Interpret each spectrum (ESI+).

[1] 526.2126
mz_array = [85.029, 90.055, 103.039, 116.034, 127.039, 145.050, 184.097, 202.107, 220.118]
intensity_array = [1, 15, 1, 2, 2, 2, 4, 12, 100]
ion = ["", "C3H8NO2+", "", "", "", "", "", "C9H16NO4+", "C9H18NO5+"]
What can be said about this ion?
The ion is C21H36NO14+. Estimated probability 0.99. RT 3.6 min.

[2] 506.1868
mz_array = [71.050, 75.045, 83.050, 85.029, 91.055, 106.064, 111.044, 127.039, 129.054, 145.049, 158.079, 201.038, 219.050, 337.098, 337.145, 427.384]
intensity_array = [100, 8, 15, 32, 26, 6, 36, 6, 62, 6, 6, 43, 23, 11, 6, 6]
ion = ["C4H7O+", "C3H7O2+", "C5H7O+", "C4H5O2+", "C7H7+", "", "C6H7O2+", "C6H7O3+", "C6H9O3+", "C6H9O4+", "", "", "C8H11O7+", "C9H21O13+", "", ""]
What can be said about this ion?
Likely formula C21H28O13 ([M+NH4]+, ion C21H32NO13+). Class: Organooxygen compounds. Estimated probability 0.97. RT 4.1 min.

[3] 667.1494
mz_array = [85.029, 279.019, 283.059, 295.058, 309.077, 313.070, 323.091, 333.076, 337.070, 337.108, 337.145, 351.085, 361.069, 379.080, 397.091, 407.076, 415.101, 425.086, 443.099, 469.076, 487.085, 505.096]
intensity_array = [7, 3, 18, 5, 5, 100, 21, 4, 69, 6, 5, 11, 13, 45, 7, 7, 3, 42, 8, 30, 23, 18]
ion = ["C4H5O2+", "", "C16H11O5+", "", "C18H13O5+", "C17H13O6+", "C19H15O5+", "", "C19H13O6+", "C20H17O5+", "C21H21O4+", "C20H15O6+", "", "C21H15O7+", "C21H17O8+", "C22H15O8+", "", "C22H17O9+", "C22H19O10+", "C23H17O11+", "C23H19O12+", "C23H21O13+"]
Annotation?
Likely formula C29H30O18 ([M+H]+, ion C29H31O18+). Class: Flavonoids. Estimated probability 0.98. RT 4.0 min.

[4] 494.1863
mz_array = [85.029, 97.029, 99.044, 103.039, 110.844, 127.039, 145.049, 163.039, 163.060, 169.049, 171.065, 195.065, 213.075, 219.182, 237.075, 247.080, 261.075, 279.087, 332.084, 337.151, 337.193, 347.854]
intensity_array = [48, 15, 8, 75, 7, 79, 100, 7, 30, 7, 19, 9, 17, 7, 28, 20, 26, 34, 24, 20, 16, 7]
ion = ["C4H5O2+", "C5H5O2+", "C5H7O2+", "C4H7O3+", "", "C6H7O3+", "C6H9O4+", "C9H7O3+", "C6H11O5+", "", "C8H11O4+", "C10H11O4+", "C10H13O5+", "", "C12H13O5+", "C10H15O7+", "C14H13O5+", "", "C9H18NO12+", "C14H25O9+", "", ""]
Best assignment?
The ion is C20H32NO13+. Estimated probability 0.99. RT 3.5 min.

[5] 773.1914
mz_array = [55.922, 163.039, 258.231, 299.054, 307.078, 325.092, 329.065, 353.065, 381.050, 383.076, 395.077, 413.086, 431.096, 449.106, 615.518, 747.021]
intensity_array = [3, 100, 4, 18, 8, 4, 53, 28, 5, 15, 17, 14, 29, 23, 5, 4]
ion = ["", "C9H7O3+", "", "C16H11O6+", "", "", "C17H13O7+", "C19H13O7+", "C9H17O16+", "C20H15O8+", "C21H15O8+", "C21H17O9+", "C21H19O10+", "C21H21O11+", "", ""]
What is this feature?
Likely formula C36H36O19 ([M+H]+, ion C36H37O19+). Class: Flavonoids. Estimated probability 0.98. RT 4.1 min.
Chance of each structure for C36H36O19 [M+H]+: O=C(C=Cc1ccc(O)c(O)c1)OCC1OC(OC2C(c3c(O)cc4oc(-c5ccc(O)c(O)c5)cc(=O)c4c3O)OC(CO)C(O)C2O)C(O)C(O)C1O (in silico) (0.14); O=C(C=Cc1ccc(O)c(O)c1)OCC1OC(Oc2cc3oc(-c4ccc(O)c(O)c4)cc(=O)c3c(O)c2C2OC(CO)C(O)C(O)C2O)C(O)C(O)C1O (in silico) (0.06); other (0.80)

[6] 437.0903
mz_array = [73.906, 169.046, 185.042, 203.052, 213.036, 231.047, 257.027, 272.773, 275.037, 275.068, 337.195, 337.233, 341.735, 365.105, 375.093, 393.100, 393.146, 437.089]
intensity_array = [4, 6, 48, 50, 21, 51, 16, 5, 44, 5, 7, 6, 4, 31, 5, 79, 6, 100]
ion = ["", "", "C6H10NaO5+", "C6H12NaO6+", "C7H10NaO6+", "C7H12NaO7+", "C8H10NaO8+", "", "C8H12NaO9+", "", "", "", "", "C12H22NaO11+ loss of C2O3", "", "C13H22NaO12+ loss of CO2", "", "precursor"]
Best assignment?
Likely formula C14H22O14 ([M+Na]+, ion C14H22NaO14+). Estimated probability 0.98. RT 2.0 min.
Chance of each structure for C14H22O14 [M+Na]+: O=C(O)C(=O)OCC1OC(OC2(CO)OC(CO)C(O)C2O)C(O)C(O)C1O (in silico) (0.07); O=C(O)C(=O)OCC1(OC2OC(CO)C(O)C(O)C2O)OC(CO)C(O)C1O (in silico) (0.03); other (0.90)

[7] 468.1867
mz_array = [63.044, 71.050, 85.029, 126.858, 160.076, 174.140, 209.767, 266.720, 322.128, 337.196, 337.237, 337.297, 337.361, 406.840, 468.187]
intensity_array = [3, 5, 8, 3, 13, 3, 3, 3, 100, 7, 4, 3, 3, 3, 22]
ion = ["", "C4H7O+", "C4H5O2+", "", "C10H10NO+", "", "", "", "C16H20NO6+", "", "", "", "", "", "precursor"]
Identity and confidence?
Likely formula C22H29NO10 ([M+H]+, ion C22H30NO10+). Class: Quinolines and derivatives. Estimated probability 0.94. RT 2.3 min.

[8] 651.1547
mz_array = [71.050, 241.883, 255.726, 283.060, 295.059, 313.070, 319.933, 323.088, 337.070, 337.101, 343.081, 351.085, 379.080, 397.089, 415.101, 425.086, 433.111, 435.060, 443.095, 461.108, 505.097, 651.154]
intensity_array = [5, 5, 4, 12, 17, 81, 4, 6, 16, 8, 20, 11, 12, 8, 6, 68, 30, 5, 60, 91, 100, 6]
ion = ["C4H7O+", "", "", "C16H11O5+", "C17H11O5+", "C17H13O6+", "", "", "C19H13O6+", "", "C18H15O7+", "C20H15O6+", "C21H15O7+", "", "C21H19O9+", "C22H17O9+", "", "C12H19O17+", "", "C22H21O11+", "C23H21O13+", "precursor"]
Annotation?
Likely formula C29H30O17 ([M+H]+, ion C29H31O17+). Class: Flavonoids. Estimated probability 0.96. RT 4.0 min.

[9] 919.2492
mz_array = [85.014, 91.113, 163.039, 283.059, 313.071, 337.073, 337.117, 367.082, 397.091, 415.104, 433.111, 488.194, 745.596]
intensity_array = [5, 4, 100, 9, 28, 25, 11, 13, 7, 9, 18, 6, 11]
ion = ["", "", "C9H7O3+", "C16H11O5+", "C17H13O6+", "C19H13O6+", "", "C20H15O7+", "C21H17O8+", "C21H19O9+", "", "", ""]
Identity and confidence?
The ion is C42H47O23+. Class: Flavonoids. Estimated probability 1.00. RT 4.1 min.

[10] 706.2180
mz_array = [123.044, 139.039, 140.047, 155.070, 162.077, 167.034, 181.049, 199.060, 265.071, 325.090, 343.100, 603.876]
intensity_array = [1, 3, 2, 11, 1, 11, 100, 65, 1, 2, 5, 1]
ion = ["", "", "", "C8H11O3+", "", "C8H7O4+", "C9H9O4+", "C9H11O5+", "", "", "", ""]
Which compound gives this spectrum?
Likely formula C29H36O19 ([M+NH4]+, ion C29H40NO19+). Class: Tannins. Estimated probability 0.97. RT 4.1 min.

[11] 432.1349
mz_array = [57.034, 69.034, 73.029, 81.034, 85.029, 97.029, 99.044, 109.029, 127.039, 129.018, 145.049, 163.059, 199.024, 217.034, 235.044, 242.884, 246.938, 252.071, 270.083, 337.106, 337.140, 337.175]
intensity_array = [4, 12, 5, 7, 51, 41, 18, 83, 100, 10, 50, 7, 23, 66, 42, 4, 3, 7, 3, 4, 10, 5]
ion = ["", "C4H5O+", "C3H5O2+", "C5H5O+", "C4H5O2+", "C5H5O2+", "C5H7O2+", "C6H5O2+", "C6H7O3+", "C5H5O4+", "C6H9O4+", "C6H11O5+", "C8H7O6+", "C8H9O7+", "C8H11O8+", "", "", "C8H14NO8+", "", "", "", ""]
Which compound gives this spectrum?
Likely formula C14H22O14 ([M+NH4]+, ion C14H26NO14+). Estimated probability 0.99. RT 2.0 min.

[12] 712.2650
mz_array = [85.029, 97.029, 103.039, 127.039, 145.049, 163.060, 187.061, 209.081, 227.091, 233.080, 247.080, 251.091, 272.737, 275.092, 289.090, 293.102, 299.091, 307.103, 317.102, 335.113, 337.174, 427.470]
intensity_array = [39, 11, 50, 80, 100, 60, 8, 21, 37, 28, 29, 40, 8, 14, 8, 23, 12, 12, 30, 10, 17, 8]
ion = ["C4H5O2+", "C5H5O2+", "C4H7O3+", "C6H7O3+", "C6H9O4+", "C6H11O5+", "C8H11O5+", "C11H13O4+", "C11H15O5+", "", "", "C13H15O5+", "", "C15H15O5+", "", "C15H17O6+", "C17H15O5+", "C12H19O9+", "C17H17O6+", "C17H19O7+", "", ""]
What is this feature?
Likely formula C29H42O19 ([M+NH4]+, ion C29H46NO19+). Class: Saccharolipids. Estimated probability 0.96. RT 3.8 min.

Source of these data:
Source: Oxalis triangularis
Acquired on: Orbitrap Fusion
Material: stem
Setting: botanical garden, adult live plants
Dataset: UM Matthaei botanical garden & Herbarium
